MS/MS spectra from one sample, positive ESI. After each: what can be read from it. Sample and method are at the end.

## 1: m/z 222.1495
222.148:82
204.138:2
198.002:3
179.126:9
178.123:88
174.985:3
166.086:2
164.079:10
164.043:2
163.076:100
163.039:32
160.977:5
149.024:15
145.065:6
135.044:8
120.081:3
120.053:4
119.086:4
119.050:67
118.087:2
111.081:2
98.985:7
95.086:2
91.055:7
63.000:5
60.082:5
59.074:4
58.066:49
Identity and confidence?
Composition C13H20NO2+; not identified further. (p = 1.00). Retention 2.6 min.
Annotated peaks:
- 58.066: C3H8N+
- 60.082: C3H10N+
- 91.055: C7H7+
- 119.050: C8H7O+
- 119.086: C9H11+
- 135.044: C8H7O2+ (loss of C5H13N)
- 145.065: C10H9O+ (loss of C3H11NO)
- 163.076: C10H11O2+ (loss of C3H9N)
- 178.123: C11H16NO+ (loss of C2H4O)
- 222.148: precursor

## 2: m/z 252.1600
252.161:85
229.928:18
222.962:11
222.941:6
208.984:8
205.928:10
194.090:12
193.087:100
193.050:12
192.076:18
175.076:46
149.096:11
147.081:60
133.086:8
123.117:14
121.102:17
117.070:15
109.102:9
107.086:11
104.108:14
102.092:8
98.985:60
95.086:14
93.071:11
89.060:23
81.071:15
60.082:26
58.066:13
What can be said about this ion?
Composition C14H22NO3+; not identified further. (p = 0.91). Retention 2.6 min.
Annotated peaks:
- 58.066: C3H8N+
- 60.082: C3H10N+
- 81.071: C6H9+
- 93.071: C7H9+
- 95.086: C7H11+
- 102.092: C5H12NO+
- 104.108: C5H14NO+
- 107.086: C8H11+
- 109.102: C8H13+
- 117.070: C9H9+
- 121.102: C9H13+
- 123.117: C9H15+
- 147.081: C10H11O+
- 149.096: C10H13O+
- 175.076: C11H11O2+ (loss of C3H11NO)
- 193.087: C11H13O3+ (loss of C3H9N)
- 252.161: precursor

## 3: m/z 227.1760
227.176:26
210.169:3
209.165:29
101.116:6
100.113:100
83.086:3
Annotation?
Composition C12H23N2O2+; not identified further. (p = 1.00). Retention 2.6 min.
Annotated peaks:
- 100.113: C6H14N+
- 209.165: C12H21N2O+ (loss of H2O)
- 227.176: precursor

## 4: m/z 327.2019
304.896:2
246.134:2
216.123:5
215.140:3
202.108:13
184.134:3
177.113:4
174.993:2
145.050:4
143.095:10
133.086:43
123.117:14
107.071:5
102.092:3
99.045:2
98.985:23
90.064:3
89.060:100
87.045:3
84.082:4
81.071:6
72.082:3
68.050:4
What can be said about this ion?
[M+H]+ of C14H30O8: heptaethylene glycol, OCCOCCOCCOCCOCCOCCOCCO. Likely class: Organooxygen compounds. (p = 0.94). Retention 2.7 min.
Possible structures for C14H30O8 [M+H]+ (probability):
- heptaethylene glycol, OCCOCCOCCOCCOCCOCCOCCO (94%)
- something else (6%)
Annotated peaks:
- 81.071: C6H9+
- 89.060: C4H9O2+
- 107.071: C4H11O3+
- 123.117: C9H15+
- 133.086: C6H13O3+
- 145.050: C6H9O4+
- 177.113: C8H17O4+

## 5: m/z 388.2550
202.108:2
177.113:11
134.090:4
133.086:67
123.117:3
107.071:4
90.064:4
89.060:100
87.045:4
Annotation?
[M+NH4]+ of C16H34O9: Octaethylene glycol, OCCOCCOCCOCCOCCOCCOCCOCCO. Likely class: Organooxygen compounds. (p = 0.91). Retention 2.7 min.
Possible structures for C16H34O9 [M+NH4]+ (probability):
- Octaethylene glycol, OCCOCCOCCOCCOCCOCCOCCOCCO (91%)
- something else (9%)
Annotated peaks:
- 89.060: C4H9O2+
- 107.071: C4H11O3+
- 133.086: C6H13O3+
- 177.113: C8H17O4+

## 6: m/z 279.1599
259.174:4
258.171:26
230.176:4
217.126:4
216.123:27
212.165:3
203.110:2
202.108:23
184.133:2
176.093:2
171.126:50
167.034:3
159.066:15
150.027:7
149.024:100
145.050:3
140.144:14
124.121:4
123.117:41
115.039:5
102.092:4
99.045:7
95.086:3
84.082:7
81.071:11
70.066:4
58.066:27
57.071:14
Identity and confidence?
C16H23O4+; most likely C16H22O4 as [M+H]+. No structure assigned. Likely class: Benzene and substituted derivatives. (p = 0.92). Retention 2.7 min.
Possible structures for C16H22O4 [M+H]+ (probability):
- Dibutyl phthalate, CCCCOC(=O)c1ccccc1C(=O)OCCCC (17%)
- Diisobutyl phthalate, CC(C)COC(=O)c1ccccc1C(=O)OCC(C)C (8%)
- something else (75%)
Annotated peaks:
- 57.071: C4H9+
- 81.071: C6H9+
- 99.045: C5H7O2+
- 115.039: C5H7O3+
- 123.117: C9H15+
- 149.024: C8H5O3+
- 159.066: C7H11O4+

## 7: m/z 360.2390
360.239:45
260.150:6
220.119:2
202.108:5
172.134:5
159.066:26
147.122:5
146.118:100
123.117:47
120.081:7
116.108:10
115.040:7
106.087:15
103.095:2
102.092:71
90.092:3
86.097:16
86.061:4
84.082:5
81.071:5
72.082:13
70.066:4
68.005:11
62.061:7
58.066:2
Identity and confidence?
C18H34NO6+; most likely C18H33NO6 as [M+H]+. No structure assigned. (p = 0.96). Retention 2.8 min.
Possible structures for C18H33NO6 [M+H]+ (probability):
- COC(=O)CCC(=O)OC1CC(C)(C)N(OCC(C)(C)O)C(C)(C)C1 (4%)
- CC(C)(O)CON1C(C)(C)CC(OC(=O)CCCC(=O)O)CC1(C)C (3%)
- CC1(C)CC(O)CC(C)(C)N1CCOCCOC(=O)CCCC(=O)O (in silico) (3%)
- something else (90%)
Annotated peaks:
- 62.061: C2H8NO+
- 70.066: C4H8N+
- 72.082: C4H10N+
- 81.071: C6H9+
- 84.082: C5H10N+
- 86.097: C5H12N+
- 102.092: C5H12NO+
- 106.087: C4H12NO2+
- 115.040: C5H7O3+
- 116.108: C6H14NO+
- 120.081: C8H10N+
- 123.117: C9H15+
- 146.118: C7H16NO2+
- 159.066: C7H11O4+
- 172.134: C9H18NO2+
- 202.108: C9H16NO4+
- 260.150: C12H22NO5+
- 360.239: precursor

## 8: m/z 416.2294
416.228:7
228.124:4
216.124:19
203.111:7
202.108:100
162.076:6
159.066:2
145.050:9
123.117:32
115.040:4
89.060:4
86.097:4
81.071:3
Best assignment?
C20H34NO8+; most likely C20H33NO8 as [M+H]+. No structure assigned. (p = 0.93). Retention 2.8 min.
Possible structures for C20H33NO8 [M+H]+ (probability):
- COC(=O)CCC(=O)OC1CC(C)(C)N(CCOC(=O)CCC(=O)O)C(C)(C)C1 (in silico) (21%)
- something else (79%)
Annotated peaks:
- 123.117: C9H15+
- 145.050: C6H9O4+
- 162.076: C6H12NO4+
- 202.108: C9H16NO4+
- 216.124: C10H18NO4+
- 228.124: C11H18NO4+
- 416.228: precursor

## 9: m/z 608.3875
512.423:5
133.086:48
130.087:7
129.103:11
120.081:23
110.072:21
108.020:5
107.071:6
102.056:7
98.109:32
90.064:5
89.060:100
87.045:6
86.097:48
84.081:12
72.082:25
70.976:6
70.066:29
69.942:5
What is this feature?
Composition C26H58NO14+; not identified further. Likely class: Organooxygen compounds. (p = 1.00). Retention 2.9 min.
Annotated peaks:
- 87.045: C4H7O2+
- 89.060: C4H9O2+
- 107.071: C4H11O3+
- 133.086: C6H13O3+

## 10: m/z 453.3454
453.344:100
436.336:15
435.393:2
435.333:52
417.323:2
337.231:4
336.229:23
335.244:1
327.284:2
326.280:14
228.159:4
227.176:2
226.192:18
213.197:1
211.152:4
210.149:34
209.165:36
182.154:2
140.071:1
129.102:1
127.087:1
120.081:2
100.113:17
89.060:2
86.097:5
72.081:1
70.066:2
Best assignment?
Composition C24H45N4O4+; not identified further. Likely class: Lactams. (p = 1.00). Retention 2.9 min.
Annotated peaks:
- 86.097: C5H12N+
- 100.113: C6H14N+
- 209.165: C12H21N2O+
- 210.149: C12H20NO2+
- 226.192: C12H24N3O+
- 326.280: C18H36N3O2+
- 336.229: C18H30N3O3+
- 435.333: C24H43N4O3+ (loss of H2O)
- 453.344: precursor

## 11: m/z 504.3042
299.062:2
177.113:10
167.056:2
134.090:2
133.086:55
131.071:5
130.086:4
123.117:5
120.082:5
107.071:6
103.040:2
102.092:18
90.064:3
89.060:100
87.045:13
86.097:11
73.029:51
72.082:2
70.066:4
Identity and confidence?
C21H46NO12+; most likely C21H42O12 as [M+NH4]+. No structure assigned. Likely class: Carboxylic acids and derivatives. (p = 0.90). Retention 2.9 min.
Annotated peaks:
- 73.029: C3H5O2+
- 87.045: C4H7O2+
- 89.060: C4H9O2+
- 107.071: C4H11O3+
- 123.117: C9H15+
- 131.071: C6H11O3+
- 133.086: C6H13O3+
- 177.113: C8H17O4+

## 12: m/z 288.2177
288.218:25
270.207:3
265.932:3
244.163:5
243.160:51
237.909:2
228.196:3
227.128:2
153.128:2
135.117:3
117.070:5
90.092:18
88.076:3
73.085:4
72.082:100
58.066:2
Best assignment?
Tentative composition C15H30NO4+. (p = 0.62). Retention 3.1 min.
Annotated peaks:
- 72.082: C4H10N+
- 90.092: C4H12NO+
- 117.070: C9H9+
- 243.160: C13H23O4+ (loss of C2H7N)
- 288.218: precursor

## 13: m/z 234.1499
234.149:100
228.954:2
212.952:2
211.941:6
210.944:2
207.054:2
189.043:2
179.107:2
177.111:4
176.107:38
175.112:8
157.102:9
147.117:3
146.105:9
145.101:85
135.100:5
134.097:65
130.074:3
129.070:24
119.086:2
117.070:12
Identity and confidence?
Composition C14H20NO2+; not identified further. (p = 0.96). Retention 3.1 min.
Annotated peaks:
- 117.070: C9H9+
- 129.070: C10H9+
- 134.097: C9H12N+
- 145.101: C11H13+ (loss of C3H7NO2)
- 157.102: C12H13+ (loss of C2H7NO2)
- 175.112: C12H15O+ (loss of C2H5NO)
- 176.107: C11H14NO+ (loss of C3H6O)
- 234.149: precursor

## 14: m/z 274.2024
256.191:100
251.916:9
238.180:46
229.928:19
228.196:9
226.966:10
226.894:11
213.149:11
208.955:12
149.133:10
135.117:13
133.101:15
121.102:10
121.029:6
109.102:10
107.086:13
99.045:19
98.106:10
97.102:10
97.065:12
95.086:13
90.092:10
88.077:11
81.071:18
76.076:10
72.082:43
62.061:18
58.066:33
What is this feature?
Tentative composition C14H28NO4+. (p = 0.53). Retention 3.2 min.
Annotated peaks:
- 58.066: C3H8N+
- 62.061: C2H8NO+
- 72.082: C4H10N+
- 76.076: C3H10NO+
- 81.071: C6H9+
- 88.077: C4H10NO+
- 90.092: C4H12NO+
- 95.086: C7H11+
- 97.065: C6H9O+
- 97.102: C7H13+
- 99.045: C5H7O2+
- 107.086: C8H11+
- 109.102: C8H13+
- 121.029: C7H5O2+
- 121.102: C9H13+
- 133.101: C10H13+
- 135.117: C10H15+
- 149.133: C11H17+
- 213.149: C12H21O3+ (loss of C2H7NO)
- 228.196: C13H26NO2+ (loss of CH2O2)
- 238.180: C14H24NO2+ (loss of 2 H2O)
- 256.191: C14H26NO3+ (loss of H2O)

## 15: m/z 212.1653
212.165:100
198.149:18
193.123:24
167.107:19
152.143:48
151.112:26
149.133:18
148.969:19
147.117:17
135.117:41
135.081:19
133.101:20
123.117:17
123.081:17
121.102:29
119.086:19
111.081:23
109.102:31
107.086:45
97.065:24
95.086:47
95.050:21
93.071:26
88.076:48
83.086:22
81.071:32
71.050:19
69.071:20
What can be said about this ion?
Composition C12H22NO2+; not identified further. (p = 0.90). Retention 3.3 min.
Annotated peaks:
- 69.071: C5H9+
- 71.050: C4H7O+
- 81.071: C6H9+
- 83.086: C6H11+
- 93.071: C7H9+
- 95.050: C6H7O+
- 95.086: C7H11+
- 97.065: C6H9O+
- 107.086: C8H11+
- 109.102: C8H13+
- 111.081: C7H11O+
- 119.086: C9H11+ (loss of C3H11NO2)
- 121.102: C9H13+ (loss of C3H9NO2)
- 123.081: C8H11O+ (loss of C4H11NO)
- 123.117: C9H15+ (loss of C3H7NO2)
- 133.101: C10H13+ (loss of C2H9NO2)
- 135.081: C9H11O+ (loss of C3H11NO)
- 135.117: C10H15+ (loss of C2H7NO2)
- 147.117: C11H15+ (loss of CH7NO2)
- 149.133: C11H17+ (loss of CH5NO2)
- 151.112: C10H15O+ (loss of C2H7NO)
- 152.143: C10H18N+ (loss of C2H4O2)
- 167.107: C10H15O2+ (loss of C2H7N)
- 198.149: C11H20NO2+ (loss of CH2)
- 212.165: precursor

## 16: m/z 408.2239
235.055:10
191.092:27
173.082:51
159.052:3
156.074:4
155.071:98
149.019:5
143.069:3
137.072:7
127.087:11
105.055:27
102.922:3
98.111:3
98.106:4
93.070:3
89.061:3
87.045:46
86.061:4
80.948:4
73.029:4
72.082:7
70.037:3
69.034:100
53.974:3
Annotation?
C18H34NO9+; most likely C18H30O9 as [M+NH4]+. No structure assigned. Likely class: Carboxylic acids and derivatives. (p = 0.91). Retention 3.3 min.
Possible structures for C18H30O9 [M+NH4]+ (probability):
- CCOC(=O)CC(C)OC(=O)CC(C)OC(=O)CC(C)OC(=O)CC(C)O (in silico) (21%)
- something else (79%)
Annotated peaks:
- 69.034: C4H5O+
- 87.045: C4H7O2+
- 105.055: C4H9O3+
- 155.071: C8H11O3+
- 173.082: C8H13O4+
- 191.092: C8H15O5+

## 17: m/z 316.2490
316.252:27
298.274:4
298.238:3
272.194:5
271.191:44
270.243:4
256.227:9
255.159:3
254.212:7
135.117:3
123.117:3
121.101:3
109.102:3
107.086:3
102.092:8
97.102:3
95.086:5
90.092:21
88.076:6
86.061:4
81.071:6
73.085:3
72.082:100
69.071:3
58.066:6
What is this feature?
Composition C17H34NO4+; not identified further. (p = 0.99). Retention 3.3 min.
Annotated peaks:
- 58.066: C3H8N+
- 72.082: C4H10N+
- 81.071: C6H9+
- 88.076: C4H10NO+
- 90.092: C4H12NO+
- 95.086: C7H11+
- 102.092: C5H12NO+
- 254.212: C15H28NO2+ (loss of C2H6O2)
- 271.191: C15H27O4+ (loss of C2H7N)
- 316.252: precursor

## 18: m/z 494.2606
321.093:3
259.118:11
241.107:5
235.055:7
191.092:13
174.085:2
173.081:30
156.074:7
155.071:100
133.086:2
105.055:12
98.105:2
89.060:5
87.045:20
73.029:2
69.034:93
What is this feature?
C22H40NO11+; most likely C22H36O11 as [M+NH4]+. No structure assigned. Likely class: Carboxylic acids and derivatives. (p = 0.97). Retention 3.5 min.
Possible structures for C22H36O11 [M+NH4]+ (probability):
- CCOC(=O)CC(C)OC(=O)CC(C)OC(=O)CC(C)OC(=O)CC(C)OC(=O)CC(C)O (in silico) (19%)
- something else (81%)
Annotated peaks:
- 69.034: C4H5O+
- 87.045: C4H7O2+
- 89.060: C4H9O2+
- 105.055: C4H9O3+
- 155.071: C8H11O3+
- 173.081: C8H13O4+
- 191.092: C8H15O5+
- 259.118: C12H19O6+

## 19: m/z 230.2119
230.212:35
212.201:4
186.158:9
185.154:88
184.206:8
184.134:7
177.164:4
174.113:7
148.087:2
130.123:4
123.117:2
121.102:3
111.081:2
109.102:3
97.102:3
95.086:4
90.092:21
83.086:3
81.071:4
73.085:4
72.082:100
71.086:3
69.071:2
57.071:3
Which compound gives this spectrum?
C13H28NO2+; most likely C13H27NO2 as [M+H]+. No structure assigned. (p = 0.85). Retention 3.5 min.
Annotated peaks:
- 72.082: C4H10N+
- 81.071: C6H9+
- 90.092: C4H12NO+
- 95.086: C7H11+
- 130.123: C7H16NO+
- 177.164: C13H21+ (loss of 2 H2O + NH3)
- 184.206: C12H26N+ (loss of CH2O2)
- 185.154: C11H21O2+ (loss of C2H7N)
- 212.201: C13H26NO+ (loss of H2O)
- 230.212: precursor

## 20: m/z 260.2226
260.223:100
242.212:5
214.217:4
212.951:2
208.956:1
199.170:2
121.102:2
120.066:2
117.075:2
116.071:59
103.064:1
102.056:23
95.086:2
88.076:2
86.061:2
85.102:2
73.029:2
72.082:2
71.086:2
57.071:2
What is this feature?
C14H30NO3+; most likely C14H29NO3 as [M+H]+. No structure assigned. (p = 0.87). Retention 3.5 min.
Annotated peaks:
- 102.056: C4H8NO2+
- 116.071: C5H10NO2+
- 120.066: C4H10NO3+
- 214.217: C13H28NO+ (loss of CH2O2)
- 242.212: C14H28NO2+ (loss of H2O)
- 260.223: precursor

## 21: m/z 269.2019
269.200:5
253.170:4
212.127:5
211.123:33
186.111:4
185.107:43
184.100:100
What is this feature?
[M+H]+ of 6PPD (C18H24N2); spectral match. CC(C)CC(C)Nc1ccc(Nc2ccccc2)cc1 Alternative with the same formula: N-(4-Methylpentan-2-yl)-N-phenylbenzene-1,4-diamine (CC(C)CC(C)N(c1ccccc1)c1ccc(N)cc1). Retention 3.5 min.
Annotated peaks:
- 184.100: C12H12N2+•
- 185.107: C12H13N2+ (loss of C6H12)
- 211.123: C14H15N2+ (loss of C4H10)
- 253.170: C17H21N2+ (loss of CH4)
- 269.200: precursor

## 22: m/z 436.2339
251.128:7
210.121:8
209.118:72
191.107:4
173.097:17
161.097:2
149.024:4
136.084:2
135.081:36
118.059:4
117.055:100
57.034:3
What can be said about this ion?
C23H34NO7+; most likely C23H30O7 as [M+NH4]+. No structure assigned. Likely class: Benzene and substituted derivatives. (p = 0.99). Retention 3.5 min.
Possible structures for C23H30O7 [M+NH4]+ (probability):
- CC(=O)OCC(O)COc1ccc(C(C)(C)c2ccc(OCC(O)CO)cc2)cc1 (in silico) (20%)
- CC(=O)OC(CO)COc1ccc(C(C)(C)c2ccc(OCC(O)CO)cc2)cc1 (in silico) (4%)
- something else (76%)
Annotated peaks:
- 117.055: C5H9O3+
- 135.081: C9H11O+
- 173.097: C12H13O+
- 209.118: C12H17O3+
- 251.128: C14H19O4+

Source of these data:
Organism or sample type: Mus musculus
MS platform: Q Exactive Plus
Material: cells
Strain: Neuro-2a
Treatment: imidacloprid
Study: Integrated non-targeted lipidomics and metabolomics analyses for fluctuations of neonicotinoids imidacloprid and acetamiprid on Neuro-2a cells
Repository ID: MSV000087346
